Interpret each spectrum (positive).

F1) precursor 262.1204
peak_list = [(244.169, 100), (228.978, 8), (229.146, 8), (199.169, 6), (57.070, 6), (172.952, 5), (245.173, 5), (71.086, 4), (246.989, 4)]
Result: Unassigned. RT 5.9 min.

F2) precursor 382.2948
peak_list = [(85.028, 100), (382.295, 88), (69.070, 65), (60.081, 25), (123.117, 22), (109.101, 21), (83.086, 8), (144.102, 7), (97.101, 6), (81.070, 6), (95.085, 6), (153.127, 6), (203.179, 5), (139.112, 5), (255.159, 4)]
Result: Lipid: CAR 15:2 (C22H39NO4, [M+H]+). RT 5.9 min.
Peaks: 60.081: C3H10N+; 69.070: C5H9+; 81.070: C6H9+; 83.086: C6H11+; 85.028: C4H5O2+; 95.085: C7H11+; 97.101: C7H13+; 109.101: C8H13+; 123.117: C9H15+; 139.112: C9H15O+; 144.102: C7H14NO2+; 153.127: C10H17O+; 203.179: C15H23+ loss of C7H17NO4; 255.159: C14H23O4+ loss of C8H17N; 382.295: C22H40NO4+ precursor

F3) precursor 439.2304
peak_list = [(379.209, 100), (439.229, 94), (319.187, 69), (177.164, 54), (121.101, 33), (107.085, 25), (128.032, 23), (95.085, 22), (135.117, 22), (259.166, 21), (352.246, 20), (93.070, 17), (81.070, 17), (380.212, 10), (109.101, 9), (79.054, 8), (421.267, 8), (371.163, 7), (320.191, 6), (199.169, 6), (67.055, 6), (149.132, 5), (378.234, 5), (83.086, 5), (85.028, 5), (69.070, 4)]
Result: C21H36NaO8+; most likely C21H36O8 as [M+Na]+. No structure assigned. RT 5.9 min.
Peaks: 67.055: C5H7+; 69.070: C5H9+; 79.054: C6H7+; 81.070: C6H9+; 83.086: C6H11+; 85.028: C4H5O2+; 93.070: C7H9+; 95.085: C7H11+; 107.085: C8H11+; 109.101: C8H13+; 121.101: C9H13+; 135.117: C10H15+; 149.132: C11H17+; 177.164: C13H21+; 199.169: C12H23O2+; 259.166: C15H24NaO2+ loss of C6H12O6; 319.187: C17H28NaO4+ loss of C4H8O4; 379.209: C19H32NaO6+ loss of C2H4O2; 439.229: C21H36NaO8+ precursor

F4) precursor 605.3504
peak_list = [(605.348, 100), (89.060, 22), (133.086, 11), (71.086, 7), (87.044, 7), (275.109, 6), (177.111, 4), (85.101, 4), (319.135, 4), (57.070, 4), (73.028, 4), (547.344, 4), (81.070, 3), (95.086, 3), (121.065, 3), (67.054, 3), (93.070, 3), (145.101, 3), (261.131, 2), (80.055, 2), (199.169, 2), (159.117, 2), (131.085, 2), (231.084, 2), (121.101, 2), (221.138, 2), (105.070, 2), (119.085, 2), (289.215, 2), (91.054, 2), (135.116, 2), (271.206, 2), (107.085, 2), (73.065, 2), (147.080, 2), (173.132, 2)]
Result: C28H54NaO12+; most likely C28H54O12 as [M+Na]+. No structure assigned. RT 5.9 min.
Peaks: 57.070: C4H9+; 67.054: C5H7+; 71.086: C5H11+; 73.028: C3H5O2+; 73.065: C4H9O+; 81.070: C6H9+; 85.101: C6H13+; 87.044: C4H7O2+; 89.060: C4H9O2+; 91.054: C7H7+; 93.070: C7H9+; 95.086: C7H11+; 105.070: C8H9+; 107.085: C8H11+; 119.085: C9H11+; 121.065: C8H9O+; 121.101: C9H13+; 131.085: C10H11+; 135.116: C10H15+; 145.101: C11H13+; 147.080: C10H11O+; 159.117: C12H15+; 173.132: C13H17+; 177.111: C8H17O4+; 199.169: C12H23O2+; 221.138: C10H21O5+; 231.084: C8H16NaO6+; 261.131: C10H22NaO6+; 271.206: C19H27O+; 275.109: C10H20NaO7+; 289.215: C17H30NaO2+; 319.135: C12H24NaO8+; 547.344: C26H52NaO10+ loss of C2H2O2; 605.348: C28H54NaO12+ precursor
Candidates for C28H54O12 [M+Na]+, with the chance of each: 43% CCCCCCCCCC(=O)OCCOCCOCCOCCOCCOCCOCCOCCOCC(=O)O; 57% none of these

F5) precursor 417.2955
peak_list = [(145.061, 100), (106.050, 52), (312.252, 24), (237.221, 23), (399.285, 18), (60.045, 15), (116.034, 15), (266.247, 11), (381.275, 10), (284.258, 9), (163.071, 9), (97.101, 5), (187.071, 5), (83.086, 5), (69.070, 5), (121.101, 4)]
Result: C21H41N2O6+; most likely C21H40N2O6 as [M+H]+. No structure assigned. RT 6.0 min.
Peaks: 60.045: C2H6NO+; 69.070: C5H9+; 83.086: C6H11+; 97.101: C7H13+; 106.050: C3H8NO3+; 116.034: C4H6NO3+; 121.101: C9H13+; 145.061: C5H9N2O3+; 163.071: C5H11N2O4+; 187.071: C7H11N2O4+; 237.221: C16H29O+ loss of C5H12N2O5; 266.247: C17H32NO+ loss of C4H9NO5; 284.258: C17H34NO2+ loss of C4H7NO4; 312.252: C18H34NO3+ loss of C3H7NO3; 381.275: C21H37N2O4+ loss of 2 H2O; 399.285: C21H39N2O5+ loss of H2O
Candidates for C21H40N2O6 [M+H]+, with the chance of each: 15% CCCCCCCCCCCCCC(O)CC(=O)NCC(=O)NC(CO)C(=O)O (in silico); 6% CC(C)CCCCCCCCCCC(O)CC(=O)NCC(=O)NC(CO)C(=O)O (in silico); 79% none of these

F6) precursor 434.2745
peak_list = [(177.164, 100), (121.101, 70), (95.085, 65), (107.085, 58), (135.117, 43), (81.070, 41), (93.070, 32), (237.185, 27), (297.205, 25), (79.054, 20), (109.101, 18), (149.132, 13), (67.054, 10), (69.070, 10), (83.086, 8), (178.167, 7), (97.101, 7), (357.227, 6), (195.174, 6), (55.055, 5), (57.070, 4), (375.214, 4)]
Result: C21H40NO8+; most likely C21H36O8 as [M+NH4]+. No structure assigned. RT 6.0 min.
Peaks: 55.055: C4H7+; 57.070: C4H9+; 67.054: C5H7+; 69.070: C5H9+; 79.054: C6H7+; 81.070: C6H9+; 83.086: C6H11+; 93.070: C7H9+; 95.085: C7H11+; 97.101: C7H13+; 107.085: C8H11+; 109.101: C8H13+; 121.101: C9H13+; 135.117: C10H15+; 149.132: C11H17+; 177.164: C13H21+; 195.174: C13H23O+; 237.185: C15H25O2+ loss of C6H15NO6; 297.205: C17H29O4+ loss of C4H11NO4; 357.227: C19H33O6+ loss of C2H7NO2

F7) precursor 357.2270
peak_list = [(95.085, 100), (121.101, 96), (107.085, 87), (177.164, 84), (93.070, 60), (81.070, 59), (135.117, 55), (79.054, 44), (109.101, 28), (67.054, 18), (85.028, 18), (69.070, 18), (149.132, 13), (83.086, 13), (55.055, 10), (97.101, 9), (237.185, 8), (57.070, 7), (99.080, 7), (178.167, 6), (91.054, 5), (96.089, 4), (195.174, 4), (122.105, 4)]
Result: C19H33O6+; most likely C19H32O6 as [M+H]+. No structure assigned. RT 6.0 min.
Peaks: 55.055: C4H7+; 57.070: C4H9+; 67.054: C5H7+; 69.070: C5H9+; 79.054: C6H7+; 81.070: C6H9+; 83.086: C6H11+; 85.028: C4H5O2+; 91.054: C7H7+; 93.070: C7H9+; 95.085: C7H11+; 97.101: C7H13+; 99.080: C6H11O+; 107.085: C8H11+; 109.101: C8H13+; 121.101: C9H13+; 135.117: C10H15+; 149.132: C11H17+; 177.164: C13H21+ loss of C6H12O6; 195.174: C13H23O+ loss of C6H10O5; 237.185: C15H25O2+ loss of C4H8O4

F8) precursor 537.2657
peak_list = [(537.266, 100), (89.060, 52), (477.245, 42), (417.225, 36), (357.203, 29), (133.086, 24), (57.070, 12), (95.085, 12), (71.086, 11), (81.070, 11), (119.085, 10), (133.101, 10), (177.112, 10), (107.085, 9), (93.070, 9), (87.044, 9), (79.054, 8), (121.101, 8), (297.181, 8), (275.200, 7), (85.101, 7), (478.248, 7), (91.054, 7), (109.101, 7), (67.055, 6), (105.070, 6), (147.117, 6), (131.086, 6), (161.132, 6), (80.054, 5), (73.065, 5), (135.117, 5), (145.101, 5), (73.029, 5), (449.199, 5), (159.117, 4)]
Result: C26H42NaO10+; most likely C26H42O10 as [M+Na]+. No structure assigned. RT 6.0 min.
Peaks: 57.070: C4H9+; 67.055: C5H7+; 71.086: C5H11+; 73.029: C3H5O2+; 73.065: C4H9O+; 79.054: C6H7+; 81.070: C6H9+; 85.101: C6H13+; 87.044: C4H7O2+; 89.060: C4H9O2+; 91.054: C7H7+; 93.070: C7H9+; 95.085: C7H11+; 105.070: C8H9+; 107.085: C8H11+; 109.101: C8H13+; 119.085: C9H11+; 121.101: C9H13+; 131.086: C10H11+; 135.117: C10H15+; 145.101: C11H13+; 147.117: C11H15+; 159.117: C12H15+; 161.132: C12H17+; 177.112: C8H17O4+; 275.200: C18H27O2+; 297.181: C18H26NaO2+; 357.203: C20H30NaO4+ loss of C6H12O6; 417.225: C22H34NaO6+ loss of C4H8O4; 477.245: C24H38NaO8+ loss of C2H4O2; 537.266: C26H42NaO10+ precursor

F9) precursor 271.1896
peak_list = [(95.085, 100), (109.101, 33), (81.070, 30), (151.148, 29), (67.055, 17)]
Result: C15H27O4+; most likely C15H26O4 as [M+H]+. No structure assigned. RT 6.0 min.
Peaks: 67.055: C5H7+; 81.070: C6H9+ loss of C9H18O4; 95.085: C7H11+ loss of C8H16O4; 109.101: C8H13+ loss of C7H14O4; 151.148: C11H19+ loss of C4H8O4

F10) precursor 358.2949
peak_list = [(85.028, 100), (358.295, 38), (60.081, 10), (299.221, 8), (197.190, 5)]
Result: Fragments are those of a acylcarnitine. Mass fits CAR 13:0, C20H39NO4, as [M+H]+. Branching and the place of the chain on the backbone are not determined. RT 6.1 min.
Peaks: 60.081: C3H10N+; 85.028: C4H5O2+; 197.190: C13H25O+ loss of C7H15NO3; 299.221: C17H31O4+ loss of C3H9N; 358.295: C20H40NO4+ precursor

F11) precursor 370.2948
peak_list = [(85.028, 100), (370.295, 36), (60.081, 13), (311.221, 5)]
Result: Level 3: CAR 14:1 | C21H39NO4 | [M+H]+. RT 6.1 min.
Peaks: 60.081: C3H10N+; 85.028: C4H5O2+; 311.221: C18H31O4+ loss of C3H9N; 370.295: C21H40NO4+ precursor

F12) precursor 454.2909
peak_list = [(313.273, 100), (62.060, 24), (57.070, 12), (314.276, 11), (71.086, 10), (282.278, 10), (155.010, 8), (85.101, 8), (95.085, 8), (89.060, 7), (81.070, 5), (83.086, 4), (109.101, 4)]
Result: Lipid: LPE 16:0 (C21H44NO7P, [M+H]+). RT 6.1 min.
Peaks: 57.070: C4H9+; 62.060: C2H8NO+; 71.086: C5H11+; 81.070: C6H9+; 83.086: C6H11+; 85.101: C6H13+; 89.060: C4H9O2+; 95.085: C7H11+; 109.101: C8H13+; 155.010: C3H8O5P+; 282.278: C18H36NO+ loss of C3H9O6P; 313.273: C19H37O3+ loss of C2H8NO4P

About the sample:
Sample origin: Homo sapiens
Instrument: Q Exactive
Study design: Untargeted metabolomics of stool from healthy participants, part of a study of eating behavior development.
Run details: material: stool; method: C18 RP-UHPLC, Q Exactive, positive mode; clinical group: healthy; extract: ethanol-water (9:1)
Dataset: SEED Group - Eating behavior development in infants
